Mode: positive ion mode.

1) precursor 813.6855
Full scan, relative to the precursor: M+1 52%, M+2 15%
184.0736 100 C5H15NO4P+
86.0971 6 C5H12N+
ID: Fragments are those of a sphingomyelin. Mass fits SM 42:2;O2, C47H93N2O6P, as [M+H]+. Elutes at 12.0 min.

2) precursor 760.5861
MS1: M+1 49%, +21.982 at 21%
184.0737 100 C5H15NO4P+
86.0971 6 C5H12N+
ID: Ion C42H83NO8P+, likely [M+H]+ of C42H82NO8P; structure open. Class: Glycerophospholipids. Estimated probability 0.94. Elutes at 12.2 min.

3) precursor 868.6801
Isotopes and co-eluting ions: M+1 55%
184.0736 100 C5H15NO4P+
86.0971 7 C5H12N+
ID: Ion C50H95NO8P+, likely [M+H]+ of C50H94NO8P; structure open. Class: Glycerophospholipids. Estimated probability 0.92. Elutes at 12.2 min.

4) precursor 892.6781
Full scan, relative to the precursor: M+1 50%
184.0737 100 C5H15NO4P+
86.0971 6 C5H12N+
ID: [M+H]+ of PC 44:5, C52H94NO8P. Estimated probability 0.94. Elutes at 12.0 min.

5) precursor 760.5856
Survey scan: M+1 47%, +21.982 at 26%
184.0736 100 C5H15NO4P+
86.0970 7 C5H12N+
ID: Ion C42H83NO8P+, likely [M+H]+ of C42H82NO8P; structure open. Class: Glycerophospholipids. Estimated probability 0.94. Elutes at 12.4 min.

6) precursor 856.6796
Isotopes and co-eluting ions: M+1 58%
184.0736 100 C5H15NO4P+
86.0971 6 C5H12N+
ID: Ion C49H95NO8P+, likely [M+H]+ of C49H94NO8P; structure open. Class: Glycerophospholipids. Estimated probability 0.99. Elutes at 12.2 min.

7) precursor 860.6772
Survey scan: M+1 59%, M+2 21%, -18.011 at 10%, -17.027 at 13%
593.4556 41
567.4420 73 C37H59O4+
565.4280 36 C37H57O4+
335.2576 23
215.1788 20
215.0873 44 C17H11+
215.0653 44
184.0733 35
173.1326 23 C13H17+
161.1328 55 C12H17+
159.1173 31 C12H15+
149.1324 22 C11H17+
147.1169 25 C11H15+
145.1009 29 C11H13+
135.1168 42 C10H15+
133.1012 48 C10H13+
131.0856 23 C10H11+
121.1016 90 C9H13+
119.0859 62 C9H11+
109.1014 42 C8H13+
107.0860 53 C8H11+
105.0703 47 C8H9+
95.0861 67 C7H11+
93.0705 100 C7H9+
91.0548 61 C7H7+
81.0704 80 C6H9+
79.0548 88 C6H7+
67.0549 67 C5H7+
ID: triacylglycerol; TG 52:10; C55H86O6; [M+NH4]+. Elutes at 12.4 min.

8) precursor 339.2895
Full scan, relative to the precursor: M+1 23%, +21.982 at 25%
339.2896 100 C21H39O3+ precursor
265.2529 5 C18H33O+ (C3H6O2 lost)
247.2425 4 C18H31+ (C3H8O3 lost)
216.8125 3
163.1487 4 C12H19+ (C9H20O3 lost)
149.1323 7 C11H17+ (C10H22O3 lost)
139.1119 3 C9H15O+
135.1170 13 C10H15+
123.1171 5 C9H15+
121.1015 15 C9H13+
111.1173 8 C8H15+
111.0806 4 C7H11O+
109.1015 15 C8H13+
107.0857 8 C8H11+
97.1016 25 C7H13+
97.0651 6 C6H9O+
95.0860 28 C7H11+
93.0704 7 C7H9+
85.1017 5 C6H13+
83.0861 31 C6H11+
81.0705 21 C6H9+
79.0547 4 C6H7+
71.0863 8 C5H11+
69.0706 32 C5H9+
67.0549 16 C5H7+
57.0706 14 C4H9+
57.0342 14 C3H5O+
55.0550 14 C4H7+
ID: The ion is C21H39O3+. Class: Glycerolipids. Possibly formed in the source. Estimated probability 1.00. Elutes at 11.9 min.

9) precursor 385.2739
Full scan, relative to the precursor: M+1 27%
385.2755 88 C25H37O3+ precursor
173.1336 11 C13H17+
171.1173 13 C13H15+
169.1017 9 C13H13+
161.1330 11 C12H17+
159.1177 20 C12H15+
147.1169 17 C11H15+
145.1013 32 C11H13+
143.0862 14 C11H11+
135.1174 9 C10H15+
133.1014 32 C10H13+
131.0858 45 C10H11+
129.0704 17 C10H9+
121.1016 24 C9H13+
119.0859 58 C9H11+
117.0704 34 C9H9+
109.1015 18 C8H13+
107.0860 39 C8H11+
105.0704 61 C8H9+
95.0861 52 C7H11+
93.0705 95 C7H9+
91.0548 88 C7H7+
81.0705 68 C6H9+
79.0549 84 C6H7+
69.0707 20 C5H9+
67.0550 100 C5H7+
57.0343 31 C3H5O+
55.0550 19 C4H7+
ID: The ion is C25H37O3+. Estimated probability 0.99. Elutes at 12.1 min.

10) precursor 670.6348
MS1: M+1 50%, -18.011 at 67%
652.6257 89 C41H82NO4+ (H2O lost)
634.6188 24
616.6088 7
387.3459 17
386.3429 11
370.3692 6 C23H48NO2+
318.2984 5
310.3115 9 C20H40NO+
301.6803 9
300.2906 36 C18H38NO2+
296.2942 20
282.2794 100 C18H36NO+
278.2834 10
270.2792 6 C17H36NO+
265.2530 13 C18H33O+
264.2690 49 C18H34N+
252.2685 9 C17H34N+
109.1014 6 C8H13+
105.0704 13 C8H9+
95.0860 5 C7H11+
93.0706 5 C7H9+
86.0605 5 C4H8NO+
83.0861 7 C6H11+
81.0703 5 C6H9+
71.0863 5 C5H11+
60.9365 11
60.0452 96 C2H6NO+
57.0708 5 C4H9+
ID: Ion C41H84NO5+, likely [M+H]+ of C41H83NO5; structure open. Class: Sphingolipids. Estimated probability 0.99. Elutes at 12.2 min.

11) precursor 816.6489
185.0771 7
184.0736 100 C5H15NO4P+
86.0971 5 C5H12N+
ID: Ion C46H91NO8P+, likely [M+H]+ of C46H90NO8P; structure open. Class: Glycerophospholipids. Estimated probability 1.00. Elutes at 12.3 min.

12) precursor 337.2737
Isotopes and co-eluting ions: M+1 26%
337.2739 100 C21H37O3+ precursor
263.2366 9
245.2263 5 C18H29+ (C3H8O3 lost)
175.1477 5
163.1484 5 C12H19+ (C9H18O3 lost)
161.1323 6 C12H17+ (C9H20O3 lost)
149.1324 6 C11H17+ (C10H20O3 lost)
147.1170 8 C11H15+ (C10H22O3 lost)
137.1329 6 C10H17+
135.1171 8 C10H15+
133.1013 9 C10H13+
123.1172 16 C9H15+
121.1014 11 C9H13+
119.0857 7 C9H11+
109.1016 29 C8H13+
107.0860 9 C8H11+
97.1017 16 C7H13+
95.0861 48 C7H11+
93.0705 12 C7H9+
91.0547 6 C7H7+
83.0861 22 C6H11+
81.0705 55 C6H9+
79.0549 8 C6H7+
69.0706 32 C5H9+
67.0549 36 C5H7+
57.0707 5 C4H9+
57.0342 19 C3H5O+
55.0550 18 C4H7+
ID: The ion is C21H37O3+. Estimated probability 1.00. Elutes at 12.0 min.

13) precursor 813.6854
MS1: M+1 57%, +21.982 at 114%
184.0735 100 C5H15NO4P+
86.0971 6 C5H12N+
ID: [M+H]+ of SM 42:2;O2, C47H93N2O6P. Estimated probability 0.98. Elutes at 12.3 min.

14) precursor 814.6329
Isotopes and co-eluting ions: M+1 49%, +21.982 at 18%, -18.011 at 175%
184.0736 100 C5H15NO4P+
86.0971 7 C5H12N+
ID: Level 3: PC 38:2 | C46H88NO8P | [M+H]+. Sum composition; the individual chains are not resolved. Elutes at 11.8 min.

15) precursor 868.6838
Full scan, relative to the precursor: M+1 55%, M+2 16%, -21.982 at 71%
868.6863 100 C50H95NO8P+ precursor
184.0736 67 C5H15NO4P+
86.0968 3 C5H12N+
ID: Lipid: PC 42:3 (C50H94NO8P, [M+H]+). Only the total of carbons and double bonds is known. Elutes at 12.4 min.

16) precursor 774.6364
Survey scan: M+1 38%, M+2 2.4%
184.0736 100 C5H15NO4P+
86.0970 6 C5H12N+
ID: Lipid: PC O-36:1 (C44H88NO7P, [M+H]+). Elutes at 12.0 min.

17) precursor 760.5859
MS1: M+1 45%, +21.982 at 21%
184.0737 100 C5H15NO4P+
86.0971 6 C5H12N+
ID: phosphatidylcholine; PC 34:1; C42H82NO8P; [M+H]+. Only the total of carbons and double bonds is known. Elutes at 12.0 min.

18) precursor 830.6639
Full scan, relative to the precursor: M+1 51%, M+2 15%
184.0735 100 C5H15NO4P+
86.0971 6 C5H12N+
ID: Level 3: PC 39:1 | C47H92NO8P | [M+H]+. Elutes at 12.4 min.

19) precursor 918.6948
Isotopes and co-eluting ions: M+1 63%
184.0737 100 C5H15NO4P+
86.0971 7 C5H12N+
ID: phosphatidylcholine; PC 46:6; C54H96NO8P; [M+H]+. Sum composition; the individual chains are not resolved. Elutes at 12.2 min.

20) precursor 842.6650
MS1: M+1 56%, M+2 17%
184.0736 100 C5H15NO4P+
86.0970 6 C5H12N+
ID: phosphatidylcholine; PC 40:2; C48H92NO8P; [M+H]+. Elutes at 12.2 min.

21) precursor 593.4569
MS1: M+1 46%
593.4552 49 C39H61O4+ precursor
335.2582 38 C21H35O3+
215.0820 14
215.0427 14
173.1327 17 C13H17+
161.1328 50 C12H17+
159.1173 27 C12H15+
149.1327 15 C11H17+
147.1171 23 C11H15+
145.1010 23 C11H13+
135.1170 38 C10H15+
133.1013 52 C10H13+
131.0858 29 C10H11+
121.1015 71 C9H13+
119.0860 82 C9H11+
117.0704 24 C9H9+
109.1017 38 C8H13+
107.0859 64 C8H11+
105.0704 71 C8H9+
95.0860 89 C7H11+
93.0704 100 C7H9+
91.0548 96 C7H7+
83.0858 21 C6H11+
81.0705 90 C6H9+
79.0549 82 C6H7+
69.0705 34 C5H9+
67.0549 96 C5H7+
55.0550 27 C4H7+
ID: The ion is C39H61O4+. Estimated probability 0.91. Elutes at 12.2 min.

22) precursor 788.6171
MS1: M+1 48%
184.0736 100 C5H15NO4P+
86.0971 6 C5H12N+
ID: Fragments are those of a phosphatidylcholine. Mass fits PC 36:1, C44H86NO8P, as [M+H]+. Sum composition; the individual chains are not resolved. Elutes at 12.0 min.

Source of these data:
Source: Danio rerio
Instrument: Thermo Q Exactive HF-X Orbitrap
Run details: material: muscle; time: 4 weeks; method: reversed phase C18, positive/negative switching, lipidomics; genotype: tango2 mutant; chromatography: Reversed phase; ACQUITY UPLC BEH C18 (100 x 2.1mm,1.7um)
Study: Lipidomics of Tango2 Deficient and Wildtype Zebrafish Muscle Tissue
